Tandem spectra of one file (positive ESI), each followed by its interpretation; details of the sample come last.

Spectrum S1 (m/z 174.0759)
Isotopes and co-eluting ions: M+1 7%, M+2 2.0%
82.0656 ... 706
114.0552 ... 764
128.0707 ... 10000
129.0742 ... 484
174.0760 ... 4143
The ion is C7H12NO4+. Class: Carboxylic acids and derivatives. (p = 1.00). RT = 117 s Collision energy 30.
Assigned peaks: 82.0656 C5H8N+ loss of C2H4O4; 114.0552 C5H8NO2+ loss of C2H4O2; 128.0707 C6H10NO2+ loss of CH2O2; 174.0760 C7H12NO4+ (precursor)

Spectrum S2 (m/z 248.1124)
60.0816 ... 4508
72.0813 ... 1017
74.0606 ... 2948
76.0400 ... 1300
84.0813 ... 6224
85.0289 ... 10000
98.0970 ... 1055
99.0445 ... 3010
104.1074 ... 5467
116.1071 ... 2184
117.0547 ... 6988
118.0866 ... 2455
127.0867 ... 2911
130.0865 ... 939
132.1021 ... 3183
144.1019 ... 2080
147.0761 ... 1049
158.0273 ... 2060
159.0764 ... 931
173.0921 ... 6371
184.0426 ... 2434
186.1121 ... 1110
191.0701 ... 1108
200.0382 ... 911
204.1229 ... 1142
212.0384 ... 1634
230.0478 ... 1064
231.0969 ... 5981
[M+H]+ of CAR 3:1;O2, C10H17NO6 (rule-based lipid annotation). RT = 122 s Collision energy 30.
Assigned peaks: 60.0816 C3H10N+; 72.0813 C4H10N+; 74.0606 C3H8NO+; 76.0400 C2H6NO2+; 84.0813 C5H10N+; 85.0289 C4H5O2+; 98.0970 C6H12N+; 99.0445 C5H7O2+; 104.1074 C5H14NO+; 116.1071 C6H14NO+; 117.0547 C5H9O3+; 118.0866 C5H12NO2+; 130.0865 C6H12NO2+; 132.1021 C6H14NO2+; 144.1019 C7H14NO2+; 186.1121 C9H16NO3+ loss of CH2O3; 204.1229 C9H18NO4+ loss of CO2

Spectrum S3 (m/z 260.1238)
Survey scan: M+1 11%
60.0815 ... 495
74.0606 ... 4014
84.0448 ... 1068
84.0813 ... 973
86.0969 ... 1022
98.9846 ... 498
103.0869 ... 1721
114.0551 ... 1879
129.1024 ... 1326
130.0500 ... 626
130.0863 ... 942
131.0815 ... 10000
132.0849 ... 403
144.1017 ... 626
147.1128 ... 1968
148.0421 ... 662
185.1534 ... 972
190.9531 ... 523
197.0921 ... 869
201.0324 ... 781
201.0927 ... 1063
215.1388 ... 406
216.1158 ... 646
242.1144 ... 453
Ion C10H18N3O5+, likely [M+H]+ of C10H17N3O5; structure open. Class: Carboxylic acids and derivatives. (p = 0.88). RT = 120 s Collision energy 30.
Assigned peaks: 60.0815 C3H10N+; 74.0606 C3H8NO+; 84.0448 C4H6NO+; 84.0813 C5H10N+; 86.0969 C5H12N+; 103.0869 C4H11N2O+; 114.0551 C5H8NO2+; 129.1024 C6H13N2O+; 130.0500 C5H8NO3+; 130.0863 C6H12NO2+; 131.0815 C5H11N2O2+; 144.1017 C7H14NO2+; 147.1128 C6H15N2O2+; 197.0921 C9H13N2O3+ loss of CH5NO2; 242.1144 C10H16N3O4+ loss of H2O
Possible structures for C10H17N3O5 [M+H]+ (probability): Hydroxyprolyl-Gamma-glutamate, NC(CCC(=O)NC(=O)C1CC(O)CN1)C(=O)O 0.44; Linatine, NC(CCC(=O)NN1CCCC1C(=O)O)C(=O)O 0.18; none of these 0.38

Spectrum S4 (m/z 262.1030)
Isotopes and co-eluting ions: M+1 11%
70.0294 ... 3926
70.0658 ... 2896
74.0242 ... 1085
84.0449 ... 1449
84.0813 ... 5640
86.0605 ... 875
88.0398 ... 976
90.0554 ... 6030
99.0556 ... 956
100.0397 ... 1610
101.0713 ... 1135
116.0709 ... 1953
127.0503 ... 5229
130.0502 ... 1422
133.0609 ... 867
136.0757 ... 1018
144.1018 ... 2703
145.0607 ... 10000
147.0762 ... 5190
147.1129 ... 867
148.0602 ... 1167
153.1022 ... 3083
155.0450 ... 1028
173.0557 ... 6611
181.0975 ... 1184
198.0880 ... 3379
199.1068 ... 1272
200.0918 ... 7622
Ion C9H16N3O6+, likely [M+H]+ of C9H15N3O6; structure open. (p = 0.98). RT = 111 s Collision energy 30.
Assigned peaks: 70.0294 C3H4NO+; 70.0658 C4H8N+; 74.0242 C2H4NO2+; 84.0449 C4H6NO+; 84.0813 C5H10N+; 86.0605 C4H8NO+; 88.0398 C3H6NO2+; 90.0554 C3H8NO2+; 99.0556 C4H7N2O+; 100.0397 C4H6NO2+; 101.0713 C4H9N2O+; 116.0709 C5H10NO2+; 127.0503 C5H7N2O2+; 130.0502 C5H8NO3+; 133.0609 C4H9N2O3+; 136.0757 C8H10NO+; 144.1018 C7H14NO2+; 145.0607 C5H9N2O3+; 147.0762 C5H11N2O3+; 147.1129 C6H15N2O2+; 148.0602 C5H10NO4+; 153.1022 C8H13N2O+; 155.0450 C6H7N2O3+; 173.0557 C6H9N2O4+ loss of C3H7NO2; 198.0880 C8H12N3O3+ loss of CH2O2 + H2O

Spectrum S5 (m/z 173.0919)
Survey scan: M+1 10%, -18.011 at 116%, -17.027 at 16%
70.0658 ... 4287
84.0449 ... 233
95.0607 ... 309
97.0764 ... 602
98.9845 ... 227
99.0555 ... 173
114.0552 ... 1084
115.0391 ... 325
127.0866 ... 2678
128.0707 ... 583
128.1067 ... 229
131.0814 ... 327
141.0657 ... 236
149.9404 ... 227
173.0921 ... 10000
The ion is C7H13N2O3+. (p = 1.00). RT = 109 s Collision energy 30.
Assigned peaks: 70.0658 C4H8N+; 84.0449 C4H6NO+ loss of C3H7NO2; 95.0607 C5H7N2+ loss of C2H6O3; 97.0764 C5H9N2+ loss of C2H4O3; 99.0555 C4H7N2O+ loss of C3H6O2; 114.0552 C5H8NO2+ loss of C2H5NO; 115.0391 C5H7O3+ loss of C2H6N2; 127.0866 C6H11N2O+ loss of CH2O2; 128.0707 C6H10NO2+ loss of CH3NO; 131.0814 C5H11N2O2+ loss of C2H2O; 141.0657 C6H9N2O2+ loss of CH4O; 173.0921 C7H13N2O3+ (precursor)

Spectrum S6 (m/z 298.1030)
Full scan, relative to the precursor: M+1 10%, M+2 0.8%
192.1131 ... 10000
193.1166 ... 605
Best formula C12H15N3O6 as [M+H]+; not identified further. RT = 120 s Collision energy 30.
Assigned peaks: 192.1131 C10H14N3O+

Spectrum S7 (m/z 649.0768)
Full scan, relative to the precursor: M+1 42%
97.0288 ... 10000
The ion is C18H27N4O18P2+. Class: Pyrimidine nucleotides. (p = 1.00). RT = 111 s Collision energy 30.
Assigned peaks: 97.0288 C5H5O2+
Possible structures for C9H13N2O9P [2M+H]+ (probability): Uridine monophosphate, O=c1nc(O)ccn1C1OC(COP(=O)(O)O)C(O)C1O 0.30; O=c1cc[nH]c(=O)n1C1OC(CO)C(O)C1OP(=O)(O)O 0.03; none of these 0.67

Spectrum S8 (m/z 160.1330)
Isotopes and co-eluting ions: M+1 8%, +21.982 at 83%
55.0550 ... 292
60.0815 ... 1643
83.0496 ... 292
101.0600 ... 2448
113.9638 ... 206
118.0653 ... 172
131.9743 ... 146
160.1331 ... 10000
The ion is C8H18NO2+. (p = 1.00). RT = 120 s Collision energy 30.
Assigned peaks: 55.0550 C4H7+; 60.0815 C3H10N+; 83.0496 C5H7O+ loss of C3H11NO; 101.0600 C5H9O2+ loss of C3H9N; 160.1331 C8H18NO2+ (precursor)

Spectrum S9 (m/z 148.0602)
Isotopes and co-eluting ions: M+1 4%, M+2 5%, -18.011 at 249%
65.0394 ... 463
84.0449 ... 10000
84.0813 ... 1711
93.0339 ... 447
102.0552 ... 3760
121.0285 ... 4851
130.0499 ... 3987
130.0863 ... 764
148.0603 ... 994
The ion is C5H10NO4+. Class: Carboxylic acids and derivatives. (p = 1.00). RT = 115 s Collision energy 30.
Assigned peaks: 84.0449 C4H6NO+ loss of CH2O2 + H2O; 102.0552 C4H8NO2+ loss of CH2O2; 130.0499 C5H8NO3+ loss of H2O; 148.0603 C5H10NO4+ (precursor)

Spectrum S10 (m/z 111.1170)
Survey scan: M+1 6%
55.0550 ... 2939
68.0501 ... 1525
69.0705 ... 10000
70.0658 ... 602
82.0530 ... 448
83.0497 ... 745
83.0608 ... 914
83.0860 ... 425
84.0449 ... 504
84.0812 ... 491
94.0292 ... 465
The ion is C8H15+. (p = 1.00). RT = 110 s Collision energy 30.
Assigned peaks: 55.0550 C4H7+ loss of C4H8; 69.0705 C5H9+ loss of C3H6; 83.0860 C6H11+ loss of C2H4

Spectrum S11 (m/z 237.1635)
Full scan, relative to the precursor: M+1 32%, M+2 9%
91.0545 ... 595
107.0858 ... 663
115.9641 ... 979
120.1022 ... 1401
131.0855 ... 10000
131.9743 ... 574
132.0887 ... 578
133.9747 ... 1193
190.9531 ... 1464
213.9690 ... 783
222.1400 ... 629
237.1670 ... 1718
The ion is C18H21+. (p = 0.94). RT = 113 s Collision energy 30.
Assigned peaks: 91.0545 C7H7+; 107.0858 C8H11+; 131.0855 C10H11+; 237.1670 C18H21+ (precursor)

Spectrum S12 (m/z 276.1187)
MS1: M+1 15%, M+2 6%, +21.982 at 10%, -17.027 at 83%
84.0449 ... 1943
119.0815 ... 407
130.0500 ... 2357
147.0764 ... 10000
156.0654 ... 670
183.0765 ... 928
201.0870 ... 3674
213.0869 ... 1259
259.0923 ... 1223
The ion is C10H18N3O6+. Class: Carboxylic acids and derivatives. (p = 1.00). RT = 110 s Collision energy 30.
Assigned peaks: 84.0449 C4H6NO+; 119.0815 C4H11N2O2+; 130.0500 C5H8NO3+; 147.0764 C5H11N2O3+; 156.0654 C7H10NO3+; 183.0765 C8H11N2O3+ loss of C2H7NO3; 201.0870 C8H13N2O4+ loss of C2H5NO2; 213.0869 C9H13N2O4+ loss of CH5NO2; 259.0923 C10H15N2O6+ loss of NH3

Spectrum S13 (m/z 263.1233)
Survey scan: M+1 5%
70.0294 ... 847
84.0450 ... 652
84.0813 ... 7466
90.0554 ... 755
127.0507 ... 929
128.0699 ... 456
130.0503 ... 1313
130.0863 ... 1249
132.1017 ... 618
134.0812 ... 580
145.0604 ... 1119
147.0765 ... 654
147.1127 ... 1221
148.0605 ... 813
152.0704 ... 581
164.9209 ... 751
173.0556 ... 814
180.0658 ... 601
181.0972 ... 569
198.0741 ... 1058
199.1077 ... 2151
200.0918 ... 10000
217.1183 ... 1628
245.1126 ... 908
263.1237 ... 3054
Ion C10H19N2O6+, likely [M+H]+ of C10H18N2O6; structure open. Class: Carboxylic acids and derivatives. (p = 0.97). RT = 115 s Collision energy 30.
Assigned peaks: 70.0294 C3H4NO+; 84.0450 C4H6NO+; 84.0813 C5H10N+; 90.0554 C3H8NO2+; 127.0507 C5H7N2O2+; 130.0503 C5H8NO3+; 130.0863 C6H12NO2+; 132.1017 C6H14NO2+; 134.0812 C5H12NO3+; 145.0604 C5H9N2O3+; 147.0765 C5H11N2O3+; 147.1127 C6H15N2O2+; 148.0605 C5H10NO4+; 152.0704 C8H10NO2+; 173.0556 C6H9N2O4+ loss of C4H10O2; 180.0658 C9H10NO3+ loss of CH9NO3; 181.0972 C9H13N2O2+ loss of CH6O4; 199.1077 C9H15N2O3+ loss of CH2O2 + H2O; 200.0918 C9H14NO4+ loss of CH5NO2; 217.1183 C9H17N2O4+ loss of CH2O2; 263.1237 C10H19N2O6+ (precursor)

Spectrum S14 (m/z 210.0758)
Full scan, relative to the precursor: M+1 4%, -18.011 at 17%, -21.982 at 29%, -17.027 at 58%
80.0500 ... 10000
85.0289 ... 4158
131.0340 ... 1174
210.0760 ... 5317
The ion is C10H12NO4+. (p = 0.99). RT = 118 s Collision energy 30.
Assigned peaks: 80.0500 C5H6N+; 85.0289 C4H5O2+; 131.0340 C5H7O4+ loss of C5H5N; 210.0760 C10H12NO4+ (precursor)

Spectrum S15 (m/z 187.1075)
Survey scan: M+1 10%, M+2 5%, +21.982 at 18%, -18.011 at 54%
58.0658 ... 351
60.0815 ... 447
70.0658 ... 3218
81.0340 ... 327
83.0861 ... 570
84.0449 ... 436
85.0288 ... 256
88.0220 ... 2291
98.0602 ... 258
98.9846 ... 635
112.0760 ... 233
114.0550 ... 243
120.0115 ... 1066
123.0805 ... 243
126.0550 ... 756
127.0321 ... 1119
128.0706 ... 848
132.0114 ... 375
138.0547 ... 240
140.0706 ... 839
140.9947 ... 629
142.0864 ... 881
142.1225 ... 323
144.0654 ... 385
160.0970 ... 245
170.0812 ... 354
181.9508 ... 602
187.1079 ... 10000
The ion is C8H15N2O3+. (p = 0.98). RT = 114 s Collision energy 30.
Assigned peaks: 58.0658 C3H8N+; 60.0815 C3H10N+; 70.0658 C4H8N+; 81.0340 C5H5O+; 83.0861 C6H11+; 84.0449 C4H6NO+; 85.0288 C4H5O2+; 98.0602 C5H8NO+ loss of C3H7NO2; 112.0760 C6H10NO+ loss of C2H5NO2; 114.0550 C5H8NO2+ loss of C3H7NO; 126.0550 C6H8NO2+ loss of C2H7NO; 128.0706 C6H10NO2+ loss of C2H5NO; 138.0547 C7H8NO2+ loss of CH7NO; 140.0706 C7H10NO2+ loss of CH5NO; 142.0864 C7H12NO2+ loss of CH3NO; 144.0654 C6H10NO3+ loss of C2H5N; 160.0970 C7H14NO3+ loss of HCN; 170.0812 C8H12NO3+ loss of NH3; 187.1079 C8H15N2O3+ (precursor)
Possible structures for C8H14N2O3 [M+H]+ (probability): Alanyl-proline, CC(N)C(=O)N1CCCC1C(=O)O 0.10; none of these 0.90

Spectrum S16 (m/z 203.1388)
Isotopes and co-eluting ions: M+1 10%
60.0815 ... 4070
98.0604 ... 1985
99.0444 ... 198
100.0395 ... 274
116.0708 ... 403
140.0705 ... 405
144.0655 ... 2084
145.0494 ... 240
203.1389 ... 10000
The ion is C9H19N2O3+. Class: Carboxylic acids and derivatives. (p = 1.00). RT = 114 s Collision energy 30.
Assigned peaks: 60.0815 C3H10N+; 98.0604 C5H8NO+; 99.0444 C5H7O2+; 100.0395 C4H6NO2+; 116.0708 C5H10NO2+ loss of C4H9NO; 140.0705 C7H10NO2+ loss of C2H9NO; 144.0655 C6H10NO3+ loss of C3H9N; 203.1389 C9H19N2O3+ (precursor)

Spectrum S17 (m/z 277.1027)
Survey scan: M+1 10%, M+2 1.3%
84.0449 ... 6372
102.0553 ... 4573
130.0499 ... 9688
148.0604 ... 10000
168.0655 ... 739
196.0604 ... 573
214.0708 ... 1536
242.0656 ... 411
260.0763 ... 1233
[M+H]+, C10H16N2O7, NC(CCC(=O)NC(CCC(=O)O)C(=O)O)C(=O)O, .gamma.-Glutamyl-L-glutamic Acid [level 2]. Belongs to Organic acids and derivatives / Carboxylic acids and derivatives. RT = 117 s Collision energy 30.
Assigned peaks: 84.0449 C4H6NO+; 102.0553 C4H8NO2+ (piece *CCC(N)C(=O)O); 130.0499 C5H8NO3+ (piece *C(=O)CCC(N)C(=O)O); 148.0604 C5H10NO4+ (piece *NC(CCC(=O)O)C(=O)O); 168.0655 C8H10NO3+; 196.0604 C9H10NO4+ loss of CH7NO3; 214.0708 C9H12NO5+ loss of CH5NO2; 242.0656 C10H12NO6+ loss of H2O + NH3; 260.0763 C10H14NO7+ loss of NH3

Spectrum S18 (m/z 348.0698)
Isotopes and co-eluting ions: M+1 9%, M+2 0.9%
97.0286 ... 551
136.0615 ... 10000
[M+H]+ of C10H14N5O7P: adenosine 5'-monophosphate, Nc1ncnc2c1ncn2C1OC(COP(=O)(O)O)C(O)C1O, or an isomer much like it. Class: Purine nucleotides. (p = 0.93). RT = 121 s Collision energy 30.
Assigned peaks: 97.0286 C5H5O2+
Possible structures for C10H14N5O7P [M+H]+ (probability): adenosine 5'-monophosphate, Nc1ncnc2c1ncn2C1OC(COP(=O)(O)O)C(O)C1O 0.41; 2'-Adenylic acid, Nc1ncnc2c1ncn2C1OC(CO)C(O)C1OP(=O)(O)O 0.05; 3'-AMP, Nc1ncnc2c1ncn2C1OC(CO)C(OP(=O)(O)O)C1O 0.04; 7-(5-O-phosphono-ribofuranosyl)-7H-purin-2-amine, N=c1nc2ncn(C3OC(COP(=O)(O)O)C(O)C3O)c2c[nH]1 0.03; none of these 0.47

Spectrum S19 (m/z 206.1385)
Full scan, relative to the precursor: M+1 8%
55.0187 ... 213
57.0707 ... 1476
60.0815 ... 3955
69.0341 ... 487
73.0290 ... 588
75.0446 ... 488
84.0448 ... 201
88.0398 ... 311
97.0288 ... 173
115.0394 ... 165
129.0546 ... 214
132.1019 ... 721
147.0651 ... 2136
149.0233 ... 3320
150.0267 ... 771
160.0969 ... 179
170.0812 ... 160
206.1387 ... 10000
The ion is C9H20NO4+. (p = 1.00). RT = 110 s Collision energy 30.
Assigned peaks: 55.0187 C3H3O+; 57.0707 C4H9+; 60.0815 C3H10N+; 69.0341 C4H5O+; 73.0290 C3H5O2+; 75.0446 C3H7O2+; 84.0448 C4H6NO+; 88.0398 C3H6NO2+; 97.0288 C5H5O2+; 129.0546 C6H9O3+ loss of C3H11NO; 132.1019 C6H14NO2+ loss of C3H6O2; 147.0651 C6H11O4+ loss of C3H9N; 160.0969 C7H14NO3+ loss of C2H6O; 206.1387 C9H20NO4+ (precursor)
Possible structures for C9H20NO4 [M]+ (probability): C[N+](C)(C)CCC(=O)OCC(O)CO (in silico) 0.10; COC(=O)CC(O)C(O)C[N+](C)(C)C (in silico) 0.07; none of these 0.83

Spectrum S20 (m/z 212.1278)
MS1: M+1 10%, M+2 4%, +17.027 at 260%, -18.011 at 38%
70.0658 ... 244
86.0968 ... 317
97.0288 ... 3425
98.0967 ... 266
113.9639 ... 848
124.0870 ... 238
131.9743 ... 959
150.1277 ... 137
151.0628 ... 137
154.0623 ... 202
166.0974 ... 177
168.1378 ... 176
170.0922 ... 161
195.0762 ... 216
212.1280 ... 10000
The ion is C11H18NO3+. This ion alone may not settle the call. (p = 0.94). RT = 114 s Collision energy 30.
Assigned peaks: 70.0658 C4H8N+; 86.0968 C5H12N+; 97.0288 C5H5O2+; 98.0967 C6H12N+; 150.1277 C10H16N+ loss of CH2O3; 168.1378 C10H18NO+ loss of CO2; 212.1280 C11H18NO3+ (precursor)

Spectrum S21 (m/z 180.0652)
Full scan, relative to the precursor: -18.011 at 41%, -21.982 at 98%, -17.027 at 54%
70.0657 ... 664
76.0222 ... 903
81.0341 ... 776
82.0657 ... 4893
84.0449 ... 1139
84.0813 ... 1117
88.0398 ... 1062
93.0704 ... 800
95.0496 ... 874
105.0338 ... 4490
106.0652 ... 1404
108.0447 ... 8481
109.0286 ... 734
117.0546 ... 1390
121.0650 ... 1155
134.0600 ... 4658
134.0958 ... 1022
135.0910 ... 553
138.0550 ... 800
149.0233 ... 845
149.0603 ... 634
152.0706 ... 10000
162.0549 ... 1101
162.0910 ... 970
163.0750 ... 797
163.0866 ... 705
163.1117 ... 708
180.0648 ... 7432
Ion C9H10NO3+, likely [M+H]+ of C9H9NO3; structure open. (p = 0.72). RT = 109 s Collision energy 30.
Assigned peaks: 81.0341 C5H5O+ loss of C4H5NO2; 82.0657 C5H8N+ loss of C4H2O3; 84.0449 C4H6NO+ loss of C5H4O2; 88.0398 C3H6NO2+ loss of C6H4O; 93.0704 C7H9+ loss of C2HNO3; 95.0496 C6H7O+ loss of C3H3NO2; 105.0338 C7H5O+ loss of C2H5NO2; 106.0652 C7H8N+ loss of C2H2O3; 108.0447 C6H6NO+ loss of C3H4O2; 109.0286 C6H5O2+ loss of C3H5NO; 121.0650 C8H9O+ loss of CHNO2; 134.0600 C8H8NO+ loss of CH2O2; 138.0550 C7H8NO2+ loss of C2H2O; 149.0233 C8H5O3+ loss of CH5N; 152.0706 C8H10NO2+ loss of CO; 162.0549 C9H8NO2+ loss of H2O; 180.0648 C9H10NO3+ (precursor)
Possible structures for C9H9NO3 [M+H]+ (probability): Hippuric acid, O=C(O)CNC(=O)c1ccccc1 0.10; CC1C(=O)OCc2ccc(C=O)n21 0.10; N-(3,4-dihydroxyphenyl)prop-2-enamide, C=CC(=O)Nc1ccc(O)c(O)c1 0.04; none of these 0.76

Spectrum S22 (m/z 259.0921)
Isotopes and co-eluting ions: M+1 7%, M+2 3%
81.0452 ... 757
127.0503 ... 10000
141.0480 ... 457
Ion C10H15N2O6+, likely [M+H]+ of C10H14N2O6; structure open. (p = 0.97). RT = 109 s Collision energy 30.
Assigned peaks: 81.0452 C4H5N2+; 127.0503 C5H7N2O2+
Possible structures for C10H14N2O6 [M+H]+ (probability): Imidazoleacetic acid riboside, O=C(O)Cc1cn(C2OC(CO)C(O)C2O)cn1 0.35; O=C(O)Cc1cncn1C1OC(CO)C(O)C1O 0.05; none of these 0.60

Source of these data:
Source: Mus musculus
MS platform: Thermo Q Exactive Orbitrap
Method: positive mode
Material: kidney
Strain: C57BL/6
Time: day 21 after surgery
Treatment: sham surgery
Data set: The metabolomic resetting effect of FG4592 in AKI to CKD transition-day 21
